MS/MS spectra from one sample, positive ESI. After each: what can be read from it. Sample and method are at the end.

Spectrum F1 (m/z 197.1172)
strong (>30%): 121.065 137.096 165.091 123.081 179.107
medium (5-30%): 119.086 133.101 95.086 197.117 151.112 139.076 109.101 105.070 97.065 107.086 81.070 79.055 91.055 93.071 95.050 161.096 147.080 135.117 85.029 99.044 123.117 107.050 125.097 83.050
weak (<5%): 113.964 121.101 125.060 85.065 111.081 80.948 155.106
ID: The ion is C11H17O3+. tR 5.6 min.
Assigned peaks: 79.055 C6H7+ (C5H10O3 lost); 81.070 C6H9+ (C5H8O3 lost); 83.050 C5H7O+ (C6H10O2 lost); 85.029 C4H5O2+ (C7H12O lost); 91.055 C7H7+ (C4H10O3 lost); 93.071 C7H9+ (C4H8O3 lost); 95.050 C6H7O+ (C5H10O2 lost); 95.086 C7H11+ (C4H6O3 lost); 97.065 C6H9O+ (C5H8O2 lost); 99.044 C5H7O2+ (C6H10O lost); 105.070 C8H9+ (C3H8O3 lost); 107.050 C7H7O+ (C4H10O2 lost); 107.086 C8H11+ (C3H6O3 lost); 109.101 C8H13+ (C3H4O3 lost); 119.086 C9H11+ (C2H6O3 lost); 121.065 C8H9O+ (C3H8O2 lost); 123.081 C8H11O+ (C3H6O2 lost); 123.117 C9H15+ (C2H2O3 lost); 125.097 C8H13O+ (C3H4O2 lost); 133.101 C10H13+ (CH2O2 + H2O lost); 135.117 C10H15+ (CH2O3 lost); 137.096 C9H13O+ (C2H4O2 lost); 139.076 C8H11O2+ (C3H6O lost); 147.080 C10H11O+ (CH6O2 lost); 151.112 C10H15O+ (CH2O2 lost); 161.096 C11H13O+ (2 H2O lost); 165.091 C10H13O2+ (CH4O lost); 179.107 C11H15O2+ (H2O lost); 197.117 precursor

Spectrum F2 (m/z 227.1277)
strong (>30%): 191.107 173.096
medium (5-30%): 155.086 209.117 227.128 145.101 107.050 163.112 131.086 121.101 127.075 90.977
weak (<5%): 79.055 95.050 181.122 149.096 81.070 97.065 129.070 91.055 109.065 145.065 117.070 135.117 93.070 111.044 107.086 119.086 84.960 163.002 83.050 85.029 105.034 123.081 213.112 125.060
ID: Likely formula C12H18O4 ([M+H]+, ion C12H19O4+). tR 5.7 min.
Assigned peaks: 79.055 C6H7+ (C6H12O4 lost); 95.050 C6H7O+ (C6H12O3 lost); 107.050 C7H7O+ (C5H12O3 lost); 121.101 C9H13+ (C3H6O4 lost); 127.075 C7H11O2+ (C5H8O2 lost); 131.086 C10H11+ (C2H8O4 lost); 145.101 C11H13+ (CH6O4 lost); 155.086 C12H11+ (H8O4 lost); 163.112 C11H15O+ (CH2O2 + H2O lost); 173.096 C12H13O+ (3 H2O lost); 181.122 C11H17O2+ (CH2O2 lost); 191.107 C12H15O2+ (2 H2O lost); 209.117 C12H17O3+ (H2O lost); 227.128 precursor

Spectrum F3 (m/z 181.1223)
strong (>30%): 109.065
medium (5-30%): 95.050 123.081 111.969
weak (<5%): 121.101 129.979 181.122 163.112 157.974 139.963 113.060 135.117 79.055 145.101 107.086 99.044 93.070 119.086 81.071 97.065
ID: The ion is C11H17O2+. tR 5.7 min.
Assigned peaks: 95.050 C6H7O+ (C5H10O lost); 109.065 C7H9O+ (C4H8O lost); 121.101 C9H13+ (C2H4O2 lost); 123.081 C8H11O+ (C3H6O lost); 181.122 precursor

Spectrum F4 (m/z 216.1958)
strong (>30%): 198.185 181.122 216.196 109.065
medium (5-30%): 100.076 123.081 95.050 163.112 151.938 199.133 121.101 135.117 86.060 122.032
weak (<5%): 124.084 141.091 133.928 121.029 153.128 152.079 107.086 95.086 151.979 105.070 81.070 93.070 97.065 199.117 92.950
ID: Likely formula C12H25NO2 ([M+H]+, ion C12H26NO2+). tR 5.7 min.
Assigned peaks: 86.060 C4H8NO+ (C8H18O lost); 95.050 C6H7O+ (C6H19NO lost); 100.076 C5H10NO+ (C7H16O lost); 109.065 C7H9O+ (C5H17NO lost); 121.101 C9H13+ (C3H13NO2 lost); 135.117 C10H15+ (C2H11NO2 lost); 198.185 C12H24NO+ (H2O lost); 216.196 precursor

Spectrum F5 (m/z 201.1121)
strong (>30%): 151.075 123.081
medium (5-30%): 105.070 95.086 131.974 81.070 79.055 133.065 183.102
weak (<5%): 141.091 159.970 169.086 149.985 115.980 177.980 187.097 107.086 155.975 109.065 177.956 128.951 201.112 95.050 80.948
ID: The ion is C10H17O4+. tR 5.7 min.
Assigned peaks: 79.055 C6H7+ (C4H10O4 lost); 81.070 C6H9+ (C4H8O4 lost); 95.086 C7H11+ (C3H6O4 lost); 105.070 C8H9+ (C2H8O4 lost); 123.081 C8H11O+ (C2H6O3 lost); 133.065 C9H9O+ (CH8O3 lost); 141.091 C8H13O2+ (C2H4O2 lost); 151.075 C9H11O2+ (CH6O2 lost); 169.086 C9H13O3+ (CH4O lost); 183.102 C10H15O3+ (H2O lost); 201.112 precursor

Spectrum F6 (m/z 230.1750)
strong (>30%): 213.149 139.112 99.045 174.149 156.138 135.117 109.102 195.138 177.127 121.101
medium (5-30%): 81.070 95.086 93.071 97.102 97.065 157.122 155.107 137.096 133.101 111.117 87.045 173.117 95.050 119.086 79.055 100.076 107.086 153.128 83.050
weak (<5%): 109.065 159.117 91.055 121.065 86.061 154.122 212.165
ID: The ion is C12H24NO3+. tR 5.7 min.
Assigned peaks: 79.055 C6H7+ (C6H17NO3 lost); 81.070 C6H9+ (C6H15NO3 lost); 83.050 C5H7O+ (C7H17NO2 lost); 87.045 C4H7O2+ (C8H17NO lost); 91.055 C7H7+ (C5H17NO3 lost); 93.071 C7H9+ (C5H15NO3 lost); 95.050 C6H7O+ (C6H17NO2 lost); 95.086 C7H11+ (C5H13NO3 lost); 97.065 C6H9O+ (C6H15NO2 lost); 97.102 C7H13+ (C5H11NO3 lost); 99.045 C5H7O2+ (C7H17NO lost); 100.076 C5H10NO+ (C7H14O2 lost); 107.086 C8H11+ (C4H13NO3 lost); 109.065 C7H9O+ (C5H15NO2 lost); 109.102 C8H13+ (C4H11NO3 lost); 111.117 C8H15+ (C4H9NO3 lost); 119.086 C9H11+ (C3H13NO3 lost); 121.101 C9H13+ (C3H11NO3 lost); 133.101 C10H13+ (C2H11NO3 lost); 135.117 C10H15+ (C2H9NO3 lost); 137.096 C9H13O+ (C3H11NO2 lost); 139.112 C9H15O+ (C3H9NO2 lost); 153.128 C10H17O+ (C2H7NO2 lost); 155.107 C9H15O2+ (C3H9NO lost); 156.138 C9H18NO+ (C3H6O2 lost); 157.122 C9H17O2+ (C3H7NO lost); 159.117 C12H15+ (H9NO3 lost); 173.117 C9H17O3+ (C3H7N lost); 174.149 C9H20NO2+ (C3H4O lost); 177.127 C12H17O+ (2 H2O + NH3 lost); 195.138 C12H19O2+ (H2O + NH3 lost); 213.149 C12H21O3+ (NH3 lost)

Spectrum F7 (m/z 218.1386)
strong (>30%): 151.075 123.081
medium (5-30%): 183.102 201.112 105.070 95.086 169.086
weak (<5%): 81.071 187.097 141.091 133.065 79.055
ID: The ion is C10H20NO4+. tR 5.7 min.
Assigned peaks: 81.071 C6H9+ (C4H11NO4 lost); 95.086 C7H11+ (C3H9NO4 lost); 105.070 C8H9+ (C2H11NO4 lost); 123.081 C8H11O+ (C2H9NO3 lost); 141.091 C8H13O2+ (C2H7NO2 lost); 151.075 C9H11O2+ (CH9NO2 lost); 169.086 C9H13O3+ (CH7NO lost); 183.102 C10H15O3+ (H2O + NH3 lost); 187.097 C9H15O4+ (CH5N lost); 201.112 C10H17O4+ (NH3 lost)

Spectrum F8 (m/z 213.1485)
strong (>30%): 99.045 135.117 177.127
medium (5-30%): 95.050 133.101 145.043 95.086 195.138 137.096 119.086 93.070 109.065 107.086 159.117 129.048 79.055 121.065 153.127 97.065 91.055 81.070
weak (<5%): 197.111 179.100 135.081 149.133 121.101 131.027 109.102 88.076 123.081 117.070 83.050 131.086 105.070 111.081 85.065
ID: The ion is C12H21O3+. May be an in-source fragment of F6. tR 5.8 min.
Assigned peaks: 79.055 C6H7+ (C6H14O3 lost); 81.070 C6H9+ (C6H12O3 lost); 91.055 C7H7+ (C5H14O3 lost); 93.070 C7H9+ (C5H12O3 lost); 95.050 C6H7O+ (C6H14O2 lost); 95.086 C7H11+ (C5H10O3 lost); 97.065 C6H9O+ (C6H12O2 lost); 99.045 C5H7O2+ (C7H14O lost); 107.086 C8H11+ (C4H10O3 lost); 109.065 C7H9O+ (C5H12O2 lost); 119.086 C9H11+ (C3H10O3 lost); 133.101 C10H13+ (C2H8O3 lost); 135.117 C10H15+ (C2H6O3 lost); 137.096 C9H13O+ (C3H8O2 lost); 153.127 C10H17O+ (C2H4O2 lost); 159.117 C12H15+ (3 H2O lost); 177.127 C12H17O+ (2 H2O lost); 195.138 C12H19O2+ (H2O lost)

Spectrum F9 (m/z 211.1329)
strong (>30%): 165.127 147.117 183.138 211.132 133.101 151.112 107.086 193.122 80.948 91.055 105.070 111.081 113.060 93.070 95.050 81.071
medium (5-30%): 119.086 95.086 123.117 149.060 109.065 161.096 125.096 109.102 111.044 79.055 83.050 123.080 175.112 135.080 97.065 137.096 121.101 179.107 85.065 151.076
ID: The ion is C12H19O3+. Possibly formed in the source. tR 5.8 min.
Assigned peaks: 79.055 C6H7+ (C6H12O3 lost); 81.071 C6H9+ (C6H10O3 lost); 83.050 C5H7O+ (C7H12O2 lost); 85.065 C5H9O+ (C7H10O2 lost); 91.055 C7H7+ (C5H12O3 lost); 93.070 C7H9+ (C5H10O3 lost); 95.050 C6H7O+ (C6H12O2 lost); 95.086 C7H11+ (C5H8O3 lost); 97.065 C6H9O+ (C6H10O2 lost); 105.070 C8H9+ (C4H10O3 lost); 107.086 C8H11+ (C4H8O3 lost); 109.065 C7H9O+ (C5H10O2 lost); 109.102 C8H13+ (C4H6O3 lost); 111.044 C6H7O2+ (C6H12O lost); 111.081 C7H11O+ (C5H8O2 lost); 113.060 C6H9O2+ (C6H10O lost); 119.086 C9H11+ (C3H8O3 lost); 121.101 C9H13+ (C3H6O3 lost); 123.080 C8H11O+ (C4H8O2 lost); 123.117 C9H15+ (C3H4O3 lost); 125.096 C8H13O+ (C4H6O2 lost); 133.101 C10H13+ (C2H6O3 lost); 135.080 C9H11O+ (C3H8O2 lost); 137.096 C9H13O+ (C3H6O2 lost); 147.117 C11H15+ (CH2O2 + H2O lost); 149.060 C9H9O2+ (C3H10O lost); 151.076 C9H11O2+ (C3H8O lost); 151.112 C10H15O+ (C2H4O2 lost); 161.096 C11H13O+ (CH6O2 lost); 165.127 C11H17O+ (CH2O2 lost); 175.112 C12H15O+ (2 H2O lost); 179.107 C11H15O2+ (CH4O lost); 183.138 C11H19O2+ (CO lost); 193.122 C12H17O2+ (H2O lost); 211.132 precursor

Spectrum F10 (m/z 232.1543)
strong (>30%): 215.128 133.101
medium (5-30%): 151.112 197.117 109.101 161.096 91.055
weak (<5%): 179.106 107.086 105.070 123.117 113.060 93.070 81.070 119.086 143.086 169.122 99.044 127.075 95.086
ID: The ion is C11H22NO4+. tR 6.0 min.
Assigned peaks: 91.055 C7H7+ (C4H15NO4 lost); 109.101 C8H13+ (C3H9NO4 lost); 133.101 C10H13+ (CH9NO4 lost); 151.112 C10H15O+ (CH7NO3 lost); 161.096 C11H13O+ (H9NO3 lost); 197.117 C11H17O3+ (H2O + NH3 lost); 215.128 C11H19O4+ (NH3 lost)

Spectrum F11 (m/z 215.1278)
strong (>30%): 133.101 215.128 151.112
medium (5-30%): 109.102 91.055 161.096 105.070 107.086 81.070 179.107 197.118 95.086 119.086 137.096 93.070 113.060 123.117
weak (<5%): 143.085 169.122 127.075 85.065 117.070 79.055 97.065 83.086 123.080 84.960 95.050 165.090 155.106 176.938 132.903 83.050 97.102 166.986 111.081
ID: The ion is C11H19O4+. tR 6.0 min.
Assigned peaks: 81.070 C6H9+ (C5H10O4 lost); 91.055 C7H7+ (C4H12O4 lost); 93.070 C7H9+ (C4H10O4 lost); 95.086 C7H11+ (C4H8O4 lost); 105.070 C8H9+ (C3H10O4 lost); 107.086 C8H11+ (C3H8O4 lost); 109.102 C8H13+ (C3H6O4 lost); 113.060 C6H9O2+ (C5H10O2 lost); 119.086 C9H11+ (C2H8O4 lost); 123.117 C9H15+ (C2H4O4 lost); 133.101 C10H13+ (CH6O4 lost); 137.096 C9H13O+ (C2H6O3 lost); 143.085 C11H11+ (H8O4 lost); 151.112 C10H15O+ (CH2O2 + H2O lost); 161.096 C11H13O+ (3 H2O lost); 169.122 C10H17O2+ (CH2O2 lost); 179.107 C11H15O2+ (2 H2O lost); 197.118 C11H17O3+ (H2O lost); 215.128 precursor

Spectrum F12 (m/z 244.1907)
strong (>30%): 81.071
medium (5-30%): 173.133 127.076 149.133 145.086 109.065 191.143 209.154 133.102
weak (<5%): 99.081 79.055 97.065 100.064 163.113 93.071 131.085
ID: Likely formula C13H22O3 ([M+NH4]+, ion C13H26NO3+). tR 6.1 min.
Assigned peaks: 81.071 C6H9+ (C7H17NO3 lost); 99.081 C6H11O+ (C7H15NO2 lost); 109.065 C7H9O+ (C6H17NO2 lost); 127.076 C7H11O2+ (C6H15NO lost); 133.102 C10H13+ (C3H13NO3 lost); 145.086 C7H13O3+ (C6H13N lost); 149.133 C11H17+ (C2H9NO3 lost); 173.133 C13H17+ (H9NO3 lost); 191.143 C13H19O+ (2 H2O + NH3 lost); 209.154 C13H21O2+ (H2O + NH3 lost)

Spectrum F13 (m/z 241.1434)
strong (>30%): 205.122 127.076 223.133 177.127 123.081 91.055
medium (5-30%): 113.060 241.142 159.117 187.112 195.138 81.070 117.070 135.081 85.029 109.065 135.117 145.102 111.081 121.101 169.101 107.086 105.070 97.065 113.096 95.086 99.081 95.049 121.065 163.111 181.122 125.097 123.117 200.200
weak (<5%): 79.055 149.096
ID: The ion is C13H21O4+. tR 6.2 min.
Assigned peaks: 79.055 C6H7+ (C7H14O4 lost); 81.070 C6H9+ (C7H12O4 lost); 85.029 C4H5O2+ (C9H16O2 lost); 91.055 C7H7+ (C6H14O4 lost); 95.049 C6H7O+ (C7H14O3 lost); 95.086 C7H11+ (C6H10O4 lost); 97.065 C6H9O+ (C7H12O3 lost); 99.081 C6H11O+ (C7H10O3 lost); 105.070 C8H9+ (C5H12O4 lost); 107.086 C8H11+ (C5H10O4 lost); 109.065 C7H9O+ (C6H12O3 lost); 111.081 C7H11O+ (C6H10O3 lost); 113.060 C6H9O2+ (C7H12O2 lost); 113.096 C7H13O+ (C6H8O3 lost); 117.070 C9H9+ (C4H12O4 lost); 121.065 C8H9O+ (C5H12O3 lost); 121.101 C9H13+ (C4H8O4 lost); 123.081 C8H11O+ (C5H10O3 lost); 123.117 C9H15+ (C4H6O4 lost); 125.097 C8H13O+ (C5H8O3 lost); 127.076 C7H11O2+ (C6H10O2 lost); 135.081 C9H11O+ (C4H10O3 lost); 135.117 C10H15+ (C3H6O4 lost); 145.102 C11H13+ (C2H8O4 lost); 149.096 C10H13O+ (C3H8O3 lost); 159.117 C12H15+ (CH6O4 lost); 163.111 C11H15O+ (C2H6O3 lost); 169.101 C13H13+ (H8O4 lost); 177.127 C12H17O+ (CH2O2 + H2O lost); 187.112 C13H15O+ (3 H2O lost); 195.138 C12H19O2+ (CH2O2 lost); 205.122 C13H17O2+ (2 H2O lost); 223.133 C13H19O3+ (H2O lost); 241.142 precursor

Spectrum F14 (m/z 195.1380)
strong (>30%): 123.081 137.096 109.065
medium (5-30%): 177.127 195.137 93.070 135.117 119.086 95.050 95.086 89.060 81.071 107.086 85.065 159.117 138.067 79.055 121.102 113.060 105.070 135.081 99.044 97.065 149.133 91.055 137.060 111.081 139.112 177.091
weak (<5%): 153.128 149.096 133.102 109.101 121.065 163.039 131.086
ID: The ion is C12H19O2+. tR 6.4 min.
Assigned peaks: 79.055 C6H7+ (C6H12O2 lost); 81.071 C6H9+ (C6H10O2 lost); 85.065 C5H9O+ (C7H10O lost); 91.055 C7H7+ (C5H12O2 lost); 93.070 C7H9+ (C5H10O2 lost); 95.050 C6H7O+ (C6H12O lost); 95.086 C7H11+ (C5H8O2 lost); 97.065 C6H9O+ (C6H10O lost); 99.044 C5H7O2+ (C7H12 lost); 105.070 C8H9+ (C4H10O2 lost); 107.086 C8H11+ (C4H8O2 lost); 109.065 C7H9O+ (C5H10O lost); 111.081 C7H11O+ (C5H8O lost); 113.060 C6H9O2+ (C6H10 lost); 119.086 C9H11+ (C3H8O2 lost); 121.102 C9H13+ (C3H6O2 lost); 123.081 C8H11O+ (C4H8O lost); 135.081 C9H11O+ (C3H8O lost); 135.117 C10H15+ (C2H4O2 lost); 137.060 C8H9O2+ (C4H10 lost); 137.096 C9H13O+ (C3H6O lost); 139.112 C9H15O+ (C3H4O lost); 149.096 C10H13O+ (C2H6O lost); 149.133 C11H17+ (CH2O2 lost); 153.128 C10H17O+ (C2H2O lost); 159.117 C12H15+ (2 H2O lost); 177.127 C12H17O+ (H2O lost); 195.137 precursor

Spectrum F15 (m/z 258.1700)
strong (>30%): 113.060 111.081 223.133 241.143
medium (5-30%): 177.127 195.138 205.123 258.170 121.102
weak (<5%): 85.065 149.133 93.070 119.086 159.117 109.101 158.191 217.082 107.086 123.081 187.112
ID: Likely formula C13H20O4 ([M+NH4]+, ion C13H24NO4+). tR 6.4 min.
Assigned peaks: 111.081 C7H11O+ (C6H13NO3 lost); 113.060 C6H9O2+ (C7H15NO2 lost); 121.102 C9H13+ (C4H11NO4 lost); 177.127 C12H17O+ (CH7NO3 lost); 195.138 C12H19O2+ (CH5NO2 lost); 205.123 C13H17O2+ (2 H2O + NH3 lost); 223.133 C13H19O3+ (H2O + NH3 lost); 241.143 C13H21O4+ (NH3 lost); 258.170 precursor

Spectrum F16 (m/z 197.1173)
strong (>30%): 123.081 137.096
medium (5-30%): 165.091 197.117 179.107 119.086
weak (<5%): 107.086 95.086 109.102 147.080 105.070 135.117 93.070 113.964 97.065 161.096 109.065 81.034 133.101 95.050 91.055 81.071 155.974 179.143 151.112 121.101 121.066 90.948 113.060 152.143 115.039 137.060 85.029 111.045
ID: The ion is C11H17O3+. tR 6.4 min.
Assigned peaks: 95.086 C7H11+ (C4H6O3 lost); 107.086 C8H11+ (C3H6O3 lost); 119.086 C9H11+ (C2H6O3 lost); 123.081 C8H11O+ (C3H6O2 lost); 137.096 C9H13O+ (C2H4O2 lost); 165.091 C10H13O2+ (CH4O lost); 179.107 C11H15O2+ (H2O lost); 197.117 precursor

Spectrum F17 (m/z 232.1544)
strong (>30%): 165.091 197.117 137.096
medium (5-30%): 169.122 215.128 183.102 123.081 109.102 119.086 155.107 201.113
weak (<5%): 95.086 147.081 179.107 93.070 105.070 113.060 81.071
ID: The ion is C11H22NO4+. tR 6.5 min.
Assigned peaks: 95.086 C7H11+ (C4H11NO4 lost); 109.102 C8H13+ (C3H9NO4 lost); 119.086 C9H11+ (C2H11NO4 lost); 123.081 C8H11O+ (C3H11NO3 lost); 137.096 C9H13O+ (C2H9NO3 lost); 155.107 C9H15O2+ (C2H7NO2 lost); 165.091 C10H13O2+ (CH9NO2 lost); 169.122 C10H17O2+ (CH5NO2 lost); 183.102 C10H15O3+ (CH7NO lost); 197.117 C11H17O3+ (H2O + NH3 lost); 201.113 C10H17O4+ (CH5N lost); 215.128 C11H19O4+ (NH3 lost)

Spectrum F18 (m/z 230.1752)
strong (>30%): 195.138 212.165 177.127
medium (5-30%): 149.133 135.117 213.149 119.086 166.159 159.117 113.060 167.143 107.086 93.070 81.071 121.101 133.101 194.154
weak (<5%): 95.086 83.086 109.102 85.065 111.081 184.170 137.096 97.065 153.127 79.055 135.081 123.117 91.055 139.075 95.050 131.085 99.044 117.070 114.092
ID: The ion is C12H24NO3+. tR 6.6 min.
Assigned peaks: 81.071 C6H9+ (C6H15NO3 lost); 83.086 C6H11+ (C6H13NO3 lost); 93.070 C7H9+ (C5H15NO3 lost); 95.086 C7H11+ (C5H13NO3 lost); 107.086 C8H11+ (C4H13NO3 lost); 109.102 C8H13+ (C4H11NO3 lost); 113.060 C6H9O2+ (C6H15NO lost); 119.086 C9H11+ (C3H13NO3 lost); 121.101 C9H13+ (C3H11NO3 lost); 133.101 C10H13+ (C2H11NO3 lost); 135.117 C10H15+ (C2H9NO3 lost); 149.133 C11H17+ (CH7NO3 lost); 159.117 C12H15+ (H9NO3 lost); 166.159 C11H20N+ (CH2O2 + H2O lost); 167.143 C11H19O+ (CH5NO2 lost); 177.127 C12H17O+ (2 H2O + NH3 lost); 194.154 C12H20NO+ (2 H2O lost); 195.138 C12H19O2+ (H2O + NH3 lost); 212.165 C12H22NO2+ (H2O lost); 213.149 C12H21O3+ (NH3 lost)

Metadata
Instrument: Q Exactive
Run type: blank
Title: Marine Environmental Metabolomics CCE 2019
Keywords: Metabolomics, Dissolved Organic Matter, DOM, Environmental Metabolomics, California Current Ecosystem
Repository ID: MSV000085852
